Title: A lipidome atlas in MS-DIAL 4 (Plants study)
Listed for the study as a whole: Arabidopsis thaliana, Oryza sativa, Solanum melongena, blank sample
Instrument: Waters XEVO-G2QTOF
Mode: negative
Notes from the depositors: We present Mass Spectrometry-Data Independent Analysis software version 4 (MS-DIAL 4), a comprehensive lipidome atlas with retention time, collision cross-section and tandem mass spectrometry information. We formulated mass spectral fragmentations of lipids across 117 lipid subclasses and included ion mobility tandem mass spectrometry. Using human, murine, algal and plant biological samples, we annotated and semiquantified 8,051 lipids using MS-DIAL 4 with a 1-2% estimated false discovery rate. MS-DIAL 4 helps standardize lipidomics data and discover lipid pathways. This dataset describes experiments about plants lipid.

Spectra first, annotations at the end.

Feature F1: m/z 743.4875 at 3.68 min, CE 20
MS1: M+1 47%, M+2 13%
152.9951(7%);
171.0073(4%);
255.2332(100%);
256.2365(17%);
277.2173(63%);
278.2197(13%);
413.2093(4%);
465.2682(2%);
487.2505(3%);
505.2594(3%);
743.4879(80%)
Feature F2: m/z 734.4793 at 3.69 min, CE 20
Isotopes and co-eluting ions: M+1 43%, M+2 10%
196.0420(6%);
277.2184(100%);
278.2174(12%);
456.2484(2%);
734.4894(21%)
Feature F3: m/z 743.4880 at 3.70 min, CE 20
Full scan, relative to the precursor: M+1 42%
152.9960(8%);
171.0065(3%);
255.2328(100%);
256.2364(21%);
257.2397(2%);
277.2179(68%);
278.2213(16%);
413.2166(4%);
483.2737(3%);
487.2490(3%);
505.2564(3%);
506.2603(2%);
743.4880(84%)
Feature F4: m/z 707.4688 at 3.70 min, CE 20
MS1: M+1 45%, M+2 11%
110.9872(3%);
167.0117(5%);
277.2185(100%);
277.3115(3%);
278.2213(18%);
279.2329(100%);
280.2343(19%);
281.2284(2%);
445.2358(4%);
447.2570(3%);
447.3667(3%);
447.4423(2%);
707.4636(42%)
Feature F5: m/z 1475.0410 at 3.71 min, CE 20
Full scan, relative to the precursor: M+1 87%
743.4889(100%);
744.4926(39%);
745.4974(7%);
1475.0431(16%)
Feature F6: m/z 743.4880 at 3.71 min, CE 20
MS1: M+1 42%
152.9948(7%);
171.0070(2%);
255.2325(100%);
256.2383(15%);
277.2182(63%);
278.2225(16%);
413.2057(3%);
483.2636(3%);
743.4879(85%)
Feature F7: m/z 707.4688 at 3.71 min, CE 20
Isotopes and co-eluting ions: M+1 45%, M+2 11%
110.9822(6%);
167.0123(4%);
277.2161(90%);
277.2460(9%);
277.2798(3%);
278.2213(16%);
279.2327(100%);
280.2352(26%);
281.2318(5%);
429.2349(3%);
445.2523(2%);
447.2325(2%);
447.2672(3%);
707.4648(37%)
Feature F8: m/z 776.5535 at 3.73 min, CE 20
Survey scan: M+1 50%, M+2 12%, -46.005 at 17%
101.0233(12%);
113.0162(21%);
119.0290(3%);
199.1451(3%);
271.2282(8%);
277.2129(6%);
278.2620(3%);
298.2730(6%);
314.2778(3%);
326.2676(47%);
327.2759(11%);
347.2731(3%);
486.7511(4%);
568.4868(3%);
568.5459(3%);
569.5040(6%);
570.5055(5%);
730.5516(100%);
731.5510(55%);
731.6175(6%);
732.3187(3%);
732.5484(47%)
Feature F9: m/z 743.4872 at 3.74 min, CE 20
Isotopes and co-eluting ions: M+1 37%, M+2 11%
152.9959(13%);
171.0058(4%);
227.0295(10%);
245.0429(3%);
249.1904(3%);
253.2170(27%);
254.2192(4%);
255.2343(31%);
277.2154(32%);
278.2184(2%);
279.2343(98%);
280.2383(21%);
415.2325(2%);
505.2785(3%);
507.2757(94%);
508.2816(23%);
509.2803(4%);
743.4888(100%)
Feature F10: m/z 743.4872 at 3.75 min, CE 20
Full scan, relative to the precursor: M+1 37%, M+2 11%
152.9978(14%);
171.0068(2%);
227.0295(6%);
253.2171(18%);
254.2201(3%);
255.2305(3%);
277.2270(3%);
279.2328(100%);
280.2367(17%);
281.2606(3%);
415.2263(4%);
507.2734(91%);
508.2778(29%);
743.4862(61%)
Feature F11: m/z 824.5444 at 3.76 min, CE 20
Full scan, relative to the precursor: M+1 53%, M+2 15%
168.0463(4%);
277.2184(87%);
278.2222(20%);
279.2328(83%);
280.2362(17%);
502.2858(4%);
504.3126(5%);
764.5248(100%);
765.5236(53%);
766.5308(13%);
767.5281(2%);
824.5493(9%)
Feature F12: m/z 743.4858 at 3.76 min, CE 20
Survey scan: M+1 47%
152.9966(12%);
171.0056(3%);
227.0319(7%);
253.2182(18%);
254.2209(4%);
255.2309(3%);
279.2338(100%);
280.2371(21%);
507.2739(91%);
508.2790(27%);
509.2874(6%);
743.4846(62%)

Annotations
F1 (743.4875): [M-H]- of PG 16:0_18:3, C40H73O10P (rule-based lipid annotation). Chain lengths come from the fragments; sn-positions and double-bond positions are open. May be an in-source fragment of F5.
Assigned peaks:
152.9951 C3H6O5P-
171.0073 C3H8O6P-
255.2332 C16H31O2-
277.2173 C18H29O2-
743.4879 C40H72O10P- (precursor)
F2 (734.4793): Level 3: PE 18:3_18:3 | C41H70NO8P | [M-H]-.
Assigned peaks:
277.2184 C18H29O2-
F3 (743.4880): Head-group and chain ions give phosphatidylglycerol (or its isomer BMP): PG 16:0_18:3, C40H73O10P, [M-H]-. May be an in-source fragment of F5.
Assigned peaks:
152.9960 C3H6O5P-
255.2328 C16H31O2-
277.2179 C18H29O2-
743.4880 C40H72O10P- (precursor)
F4 (707.4688): Ion C40H68O8P-, likely [M-H]- of C40H69O8P; structure open. Class: Glycerophospholipids. Estimated probability 1.00.
Assigned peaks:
167.0117 C4H8O5P-
277.2185 C18H29O2-
279.2329 C18H31O2-
707.4636 C40H68O8P- (precursor)
Ranked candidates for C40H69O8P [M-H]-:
CCCCCC=CCC=CCC=CCCCCC(=O)OCC(COP(=O)(O)OC)OC(=O)CCCCCCCC=CCC=CCCCCC (in silico) (16%)
something else (84%)
F5 (1475.0410): Unknown.
F6 (743.4880): Head-group and chain ions give phosphatidylglycerol (or its isomer BMP): PG 16:0_18:3, C40H73O10P, [M-H]-. Co-elutes with F5, which gives this ion as a fragment: possibly formed in the source.
Assigned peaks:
255.2325 C16H31O2-
277.2182 C18H29O2-
743.4879 C40H72O10P- (precursor)
F7 (707.4688): Ion C40H68O8P-, likely [M-H]- of C40H69O8P; structure open. Class: Glycerophospholipids.
Assigned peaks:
167.0123 C4H8O5P-
277.2161 C18H29O2-
279.2327 C18H31O2-
707.4648 C40H68O8P- (precursor)
Ranked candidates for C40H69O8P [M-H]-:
CCCCCC=CCC=CCC=CCCCCC(=O)OCC(COP(=O)(O)OC)OC(=O)CCCCCCCC=CCC=CCCCCC (in silico) (16%)
something else (84%)
F8 (776.5535): Ion formula C41H78NO12-; adduct and structure open. Estimated probability 0.97.
Assigned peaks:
271.2282 C16H31O3-
730.5516 C40H76NO10- (CH2O2 lost)
F9 (743.4872): Level 3: PG 34:3 | C40H73O10P | [M-H]-. Possibly an in-source product of F5.
Assigned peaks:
152.9959 C3H6O5P-
253.2170 C16H29O2-
255.2343 C16H31O2-
279.2343 C18H31O2-
507.2757 C24H44O9P-
743.4888 C40H72O10P- (precursor)
F10 (743.4872): Ion formula C40H72O10P-; adduct and structure open. Class: Glycerophospholipids. Estimated probability 1.00. May be an in-source fragment of F5.
Assigned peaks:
253.2171 C16H29O2-
279.2328 C18H31O2-
507.2734 C24H44O9P-
743.4862 C40H72O10P- (precursor)
F11 (824.5444): Lipid: PC 18:2_18:3 (C44H78NO8P, [M+HCOO]-).
Assigned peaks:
168.0463 C11H6NO-
277.2184 C18H29O2-
279.2328 C18H31O2-
504.3126 C25H47NO7P-
764.5248 C43H75NO8P- (C2H4O2 lost)
824.5493 C45H79NO10P- (precursor)
F12 (743.4858): [M-H]- of PG 16:1_18:2, C40H73O10P (rule-based lipid annotation).
Assigned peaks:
152.9966 C3H6O5P-
227.0319 C6H12O7P-
253.2182 C16H29O2-
279.2338 C18H31O2-
507.2739 C24H44O9P-
509.2874 C24H46O9P-
743.4846 C40H72O10P- (precursor)
